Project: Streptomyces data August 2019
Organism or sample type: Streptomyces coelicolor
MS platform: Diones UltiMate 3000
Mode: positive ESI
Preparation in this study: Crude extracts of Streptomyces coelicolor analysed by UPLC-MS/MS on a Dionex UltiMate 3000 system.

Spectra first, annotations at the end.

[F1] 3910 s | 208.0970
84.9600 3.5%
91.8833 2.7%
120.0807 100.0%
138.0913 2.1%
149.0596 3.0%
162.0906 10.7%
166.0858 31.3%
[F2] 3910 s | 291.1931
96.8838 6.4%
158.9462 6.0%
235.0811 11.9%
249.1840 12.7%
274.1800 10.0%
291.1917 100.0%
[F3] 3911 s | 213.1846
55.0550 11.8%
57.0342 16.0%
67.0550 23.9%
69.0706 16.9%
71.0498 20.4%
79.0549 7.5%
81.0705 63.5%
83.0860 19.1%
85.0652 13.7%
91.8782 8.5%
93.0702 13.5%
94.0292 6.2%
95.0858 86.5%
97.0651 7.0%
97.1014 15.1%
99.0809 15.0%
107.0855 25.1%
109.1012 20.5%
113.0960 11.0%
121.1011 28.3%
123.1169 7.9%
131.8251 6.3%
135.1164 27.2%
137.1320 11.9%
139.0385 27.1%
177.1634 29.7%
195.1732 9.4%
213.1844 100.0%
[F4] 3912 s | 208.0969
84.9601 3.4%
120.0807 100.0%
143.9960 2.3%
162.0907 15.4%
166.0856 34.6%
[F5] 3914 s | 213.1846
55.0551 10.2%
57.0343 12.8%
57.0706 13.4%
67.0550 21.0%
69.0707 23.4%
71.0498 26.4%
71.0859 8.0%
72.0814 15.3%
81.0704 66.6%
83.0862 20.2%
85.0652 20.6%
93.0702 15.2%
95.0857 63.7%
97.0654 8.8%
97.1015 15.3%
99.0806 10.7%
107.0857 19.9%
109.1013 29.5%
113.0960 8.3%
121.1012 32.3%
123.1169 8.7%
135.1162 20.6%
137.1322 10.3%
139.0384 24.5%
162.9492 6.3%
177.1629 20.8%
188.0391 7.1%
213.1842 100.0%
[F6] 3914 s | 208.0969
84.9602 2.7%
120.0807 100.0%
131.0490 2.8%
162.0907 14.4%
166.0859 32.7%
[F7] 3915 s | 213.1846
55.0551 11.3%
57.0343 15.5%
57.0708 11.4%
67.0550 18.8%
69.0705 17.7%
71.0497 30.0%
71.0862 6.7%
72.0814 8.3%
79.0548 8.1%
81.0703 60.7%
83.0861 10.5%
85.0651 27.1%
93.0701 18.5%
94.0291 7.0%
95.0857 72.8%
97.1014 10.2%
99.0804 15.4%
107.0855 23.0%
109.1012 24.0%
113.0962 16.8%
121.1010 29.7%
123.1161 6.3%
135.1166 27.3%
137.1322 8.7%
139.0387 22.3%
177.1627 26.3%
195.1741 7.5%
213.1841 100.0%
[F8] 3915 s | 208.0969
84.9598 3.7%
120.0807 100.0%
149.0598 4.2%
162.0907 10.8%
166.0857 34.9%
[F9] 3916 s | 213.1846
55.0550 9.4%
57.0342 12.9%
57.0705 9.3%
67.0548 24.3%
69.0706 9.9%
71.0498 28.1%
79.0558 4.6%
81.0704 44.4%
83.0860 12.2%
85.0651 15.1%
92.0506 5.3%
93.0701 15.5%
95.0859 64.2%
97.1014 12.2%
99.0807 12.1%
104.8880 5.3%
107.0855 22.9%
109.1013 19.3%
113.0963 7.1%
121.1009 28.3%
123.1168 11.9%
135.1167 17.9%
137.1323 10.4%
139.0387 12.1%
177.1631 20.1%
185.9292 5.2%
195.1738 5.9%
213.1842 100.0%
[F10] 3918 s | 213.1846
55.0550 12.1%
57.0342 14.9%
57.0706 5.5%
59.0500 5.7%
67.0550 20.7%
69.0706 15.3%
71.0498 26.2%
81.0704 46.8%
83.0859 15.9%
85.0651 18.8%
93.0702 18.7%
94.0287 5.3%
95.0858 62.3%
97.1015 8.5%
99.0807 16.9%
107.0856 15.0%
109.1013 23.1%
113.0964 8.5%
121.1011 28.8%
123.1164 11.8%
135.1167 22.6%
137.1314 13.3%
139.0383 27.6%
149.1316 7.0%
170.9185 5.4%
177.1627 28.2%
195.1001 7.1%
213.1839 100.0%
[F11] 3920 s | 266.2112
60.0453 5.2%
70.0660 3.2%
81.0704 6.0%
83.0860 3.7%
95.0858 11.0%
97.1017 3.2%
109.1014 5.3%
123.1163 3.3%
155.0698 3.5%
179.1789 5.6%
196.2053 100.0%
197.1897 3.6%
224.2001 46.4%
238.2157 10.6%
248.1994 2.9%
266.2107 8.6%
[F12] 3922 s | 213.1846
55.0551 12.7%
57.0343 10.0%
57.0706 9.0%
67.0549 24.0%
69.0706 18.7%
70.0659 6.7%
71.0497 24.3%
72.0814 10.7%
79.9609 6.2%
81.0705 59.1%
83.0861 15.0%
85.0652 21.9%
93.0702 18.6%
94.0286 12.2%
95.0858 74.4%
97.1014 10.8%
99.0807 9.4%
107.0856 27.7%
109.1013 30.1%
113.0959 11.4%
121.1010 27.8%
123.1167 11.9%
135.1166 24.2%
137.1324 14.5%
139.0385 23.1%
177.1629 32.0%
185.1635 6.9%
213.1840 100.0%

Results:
F1 (208.0970): [M+H]+, C11H13NO3, CC(=O)NC(Cc1ccccc1)C(=O)O, N-acetylphenylalanine [level 2]. Belongs to Organic acids and derivatives > Carboxylic acids and derivatives.
Peaks: 120.0807 C8H10N+ phenylalanine immonium; 149.0596 C9H9O2+ loss of C2H5NO; 162.0906 C10H12NO+ loss of CH2O2; 166.0858 C9H12NO2+ loss of C2H2O
F2 (291.1931): No annotation.
F3 (213.1846): Ion C13H25O2+, likely [M+H]+ of C13H24O2; structure open.
Peaks: 55.0550 C4H7+ loss of C9H18O2; 57.0342 C3H5O+ loss of C10H20O; 67.0550 C5H7+ loss of C8H18O2; 69.0706 C5H9+ loss of C8H16O2; 71.0498 C4H7O+ loss of C9H18O; 79.0549 C6H7+ loss of C7H18O2; 81.0705 C6H9+ loss of C7H16O2; 83.0860 C6H11+ loss of C7H14O2; 85.0652 C5H9O+ loss of C8H16O; 93.0702 C7H9+ loss of C6H16O2; 95.0858 C7H11+ loss of C6H14O2; 97.0651 C6H9O+ loss of C7H16O; 97.1014 C7H13+ loss of C6H12O2; 99.0809 C6H11O+ loss of C7H14O; 107.0855 C8H11+ loss of C5H14O2; 109.1012 C8H13+ loss of C5H12O2; 113.0960 C7H13O+ loss of C6H12O; 123.1169 C9H15+ loss of C4H10O2; 135.1164 C10H15+ loss of C3H10O2; 137.1320 C10H17+ loss of C3H8O2; 177.1634 C13H21+ loss of 2 H2O; 195.1732 C13H23O+ loss of H2O; 213.1844 C13H25O2+ precursor
F4 (208.0969): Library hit: N-acetylphenylalanine; C11H13NO3; [M+H]+; CC(=O)NC(Cc1ccccc1)C(=O)O. (Carboxylic acids and derivatives).
Peaks: 120.0807 C8H10N+ phenylalanine immonium; 162.0907 C10H12NO+ loss of CH2O2; 166.0856 C9H12NO2+ loss of C2H2O
F5 (213.1846): Ion C13H25O2+, likely [M+H]+ of C13H24O2; structure open.
Peaks: 55.0551 C4H7+ loss of C9H18O2; 57.0343 C3H5O+ loss of C10H20O; 57.0706 C4H9+ loss of C9H16O2; 67.0550 C5H7+ loss of C8H18O2; 69.0707 C5H9+ loss of C8H16O2; 71.0498 C4H7O+ loss of C9H18O; 71.0859 C5H11+ loss of C8H14O2; 81.0704 C6H9+ loss of C7H16O2; 83.0862 C6H11+ loss of C7H14O2; 85.0652 C5H9O+ loss of C8H16O; 93.0702 C7H9+ loss of C6H16O2; 95.0857 C7H11+ loss of C6H14O2; 97.0654 C6H9O+ loss of C7H16O; 97.1015 C7H13+ loss of C6H12O2; 99.0806 C6H11O+ loss of C7H14O; 107.0857 C8H11+ loss of C5H14O2; 109.1013 C8H13+ loss of C5H12O2; 113.0960 C7H13O+ loss of C6H12O; 123.1169 C9H15+ loss of C4H10O2; 135.1162 C10H15+ loss of C3H10O2; 137.1322 C10H17+ loss of C3H8O2; 177.1629 C13H21+ loss of 2 H2O; 213.1842 C13H25O2+ precursor
F6 (208.0969): N-acetylphenylalanine, C11H13NO3, [M+H]+, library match (level 2). SMILES CC(=O)NC(Cc1ccccc1)C(=O)O. Compound class: Organic acids and derivatives / Carboxylic acids and derivatives.
Peaks: 120.0807 C8H10N+ phenylalanine immonium; 131.0490 C9H7O+ loss of C2H7NO2; 162.0907 C10H12NO+ loss of CH2O2; 166.0859 C9H12NO2+ loss of C2H2O
F7 (213.1846): Ion C13H25O2+, likely [M+H]+ of C13H24O2; structure open.
Peaks: 55.0551 C4H7+ loss of C9H18O2; 57.0343 C3H5O+ loss of C10H20O; 67.0550 C5H7+ loss of C8H18O2; 69.0705 C5H9+ loss of C8H16O2; 71.0497 C4H7O+ loss of C9H18O; 71.0862 C5H11+ loss of C8H14O2; 79.0548 C6H7+ loss of C7H18O2; 81.0703 C6H9+ loss of C7H16O2; 83.0861 C6H11+ loss of C7H14O2; 85.0651 C5H9O+ loss of C8H16O; 93.0701 C7H9+ loss of C6H16O2; 95.0857 C7H11+ loss of C6H14O2; 97.1014 C7H13+ loss of C6H12O2; 99.0804 C6H11O+ loss of C7H14O; 107.0855 C8H11+ loss of C5H14O2; 109.1012 C8H13+ loss of C5H12O2; 113.0962 C7H13O+ loss of C6H12O; 123.1161 C9H15+ loss of C4H10O2; 135.1166 C10H15+ loss of C3H10O2; 137.1322 C10H17+ loss of C3H8O2; 177.1627 C13H21+ loss of 2 H2O; 195.1741 C13H23O+ loss of H2O; 213.1841 C13H25O2+ precursor
F8 (208.0969): C11H13NO3, seen as [M+H]+. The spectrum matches N-acetylphenylalanine, CC(=O)NC(Cc1ccccc1)C(=O)O (MSI level 2). Isomers are not excluded. Compound class: Organic acids and derivatives / Carboxylic acids and derivatives.
Peaks: 120.0807 C8H10N+ phenylalanine immonium; 149.0598 C9H9O2+ loss of C2H5NO; 162.0907 C10H12NO+ loss of CH2O2; 166.0857 C9H12NO2+ loss of C2H2O
F9 (213.1846): Ion C13H25O2+, likely [M+H]+ of C13H24O2; structure open.
Peaks: 55.0550 C4H7+ loss of C9H18O2; 57.0342 C3H5O+ loss of C10H20O; 57.0705 C4H9+ loss of C9H16O2; 67.0548 C5H7+ loss of C8H18O2; 69.0706 C5H9+ loss of C8H16O2; 71.0498 C4H7O+ loss of C9H18O; 81.0704 C6H9+ loss of C7H16O2; 83.0860 C6H11+ loss of C7H14O2; 85.0651 C5H9O+ loss of C8H16O; 93.0701 C7H9+ loss of C6H16O2; 95.0859 C7H11+ loss of C6H14O2; 97.1014 C7H13+ loss of C6H12O2; 99.0807 C6H11O+ loss of C7H14O; 107.0855 C8H11+ loss of C5H14O2; 109.1013 C8H13+ loss of C5H12O2; 113.0963 C7H13O+ loss of C6H12O; 123.1168 C9H15+ loss of C4H10O2; 135.1167 C10H15+ loss of C3H10O2; 137.1323 C10H17+ loss of C3H8O2; 177.1631 C13H21+ loss of 2 H2O; 195.1738 C13H23O+ loss of H2O; 213.1842 C13H25O2+ precursor
F10 (213.1846): Ion C13H25O2+, likely [M+H]+ of C13H24O2; structure open.
Peaks: 55.0550 C4H7+ loss of C9H18O2; 57.0342 C3H5O+ loss of C10H20O; 57.0706 C4H9+ loss of C9H16O2; 59.0500 C3H7O+ loss of C10H18O; 67.0550 C5H7+ loss of C8H18O2; 69.0706 C5H9+ loss of C8H16O2; 71.0498 C4H7O+ loss of C9H18O; 81.0704 C6H9+ loss of C7H16O2; 83.0859 C6H11+ loss of C7H14O2; 85.0651 C5H9O+ loss of C8H16O; 93.0702 C7H9+ loss of C6H16O2; 95.0858 C7H11+ loss of C6H14O2; 97.1015 C7H13+ loss of C6H12O2; 99.0807 C6H11O+ loss of C7H14O; 107.0856 C8H11+ loss of C5H14O2; 109.1013 C8H13+ loss of C5H12O2; 113.0964 C7H13O+ loss of C6H12O; 123.1164 C9H15+ loss of C4H10O2; 135.1167 C10H15+ loss of C3H10O2; 137.1314 C10H17+ loss of C3H8O2; 149.1316 C11H17+ loss of C2H8O2; 177.1627 C13H21+ loss of 2 H2O; 213.1839 C13H25O2+ precursor
F11 (266.2112): Ion formula C16H28NO2+; adduct and structure open.
Peaks: 60.0453 C2H6NO+; 81.0704 C6H9+ loss of C10H19NO2; 95.0858 C7H11+ loss of C9H17NO2; 109.1014 C8H13+ loss of C8H15NO2; 179.1789 C13H23+ loss of C3H5NO2; 196.2053 C13H26N+ loss of C3H2O2; 224.2001 C14H26NO+ loss of C2H2O; 238.2157 C15H28NO+ loss of CO; 266.2107 C16H28NO2+ precursor
F12 (213.1846): Ion C13H25O2+, likely [M+H]+ of C13H24O2; structure open.
Peaks: 55.0551 C4H7+ loss of C9H18O2; 57.0343 C3H5O+ loss of C10H20O; 57.0706 C4H9+ loss of C9H16O2; 67.0549 C5H7+ loss of C8H18O2; 69.0706 C5H9+ loss of C8H16O2; 71.0497 C4H7O+ loss of C9H18O; 81.0705 C6H9+ loss of C7H16O2; 83.0861 C6H11+ loss of C7H14O2; 85.0652 C5H9O+ loss of C8H16O; 93.0702 C7H9+ loss of C6H16O2; 95.0858 C7H11+ loss of C6H14O2; 97.1014 C7H13+ loss of C6H12O2; 99.0807 C6H11O+ loss of C7H14O; 107.0856 C8H11+ loss of C5H14O2; 109.1013 C8H13+ loss of C5H12O2; 113.0959 C7H13O+ loss of C6H12O; 123.1167 C9H15+ loss of C4H10O2; 135.1166 C10H15+ loss of C3H10O2; 137.1324 C10H17+ loss of C3H8O2; 177.1629 C13H21+ loss of 2 H2O; 213.1840 C13H25O2+ precursor
